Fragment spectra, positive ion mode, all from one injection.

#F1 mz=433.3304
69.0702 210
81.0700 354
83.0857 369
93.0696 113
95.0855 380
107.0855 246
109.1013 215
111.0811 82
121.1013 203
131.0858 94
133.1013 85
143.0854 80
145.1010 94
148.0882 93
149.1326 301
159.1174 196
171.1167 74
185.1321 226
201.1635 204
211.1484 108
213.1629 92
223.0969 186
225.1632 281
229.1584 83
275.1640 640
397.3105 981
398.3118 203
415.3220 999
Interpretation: Fragment formulas: 415.3220 C27H43O3+, 397.3105 C27H41O2+, 275.1640 C17H23O3+. Composition C27H45O4+; not identified further. Confidence 0.97. Retention 372 s.

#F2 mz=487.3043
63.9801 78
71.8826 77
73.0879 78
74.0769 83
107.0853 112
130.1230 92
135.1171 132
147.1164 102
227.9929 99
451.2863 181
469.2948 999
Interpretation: Main product ions: 469.2948 C29H41O5+, 451.2863 C29H39O4+. Composition C29H43O6+; not identified further. Confidence 0.94. Retention 378 s.
Possible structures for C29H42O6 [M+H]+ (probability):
- CC(CC(=O)OCc1cc(=O)c(O)co1)C1CCC2C3CCC4CC(O)CCC4(C)C3CCC12C: 0.23
- not listed: 0.77

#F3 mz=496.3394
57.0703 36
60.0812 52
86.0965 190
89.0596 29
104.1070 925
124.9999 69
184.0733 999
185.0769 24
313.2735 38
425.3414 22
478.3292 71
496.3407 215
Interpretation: Peaks explained: 478.3292 C24H49NO6P+, 184.0733 C5H15NO4P+, 124.9999 C2H6O4P+, 104.1070 C5H14NO+, 86.0965 C5H12N+, 60.0812 C3H10N+. LPC 16:0, C24H50NO7P, [M+H]+; lysophosphatidylcholine by its class-specific fragments. Retention 377 s.

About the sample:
Organism or sample type: Rattus norvegicus
MS platform: maXis
This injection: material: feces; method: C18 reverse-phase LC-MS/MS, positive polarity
Title: MJ2.1 Metaboloties - C18-LC-MS/MS - Positive polarity
Tags: MJ2.1 metabolites
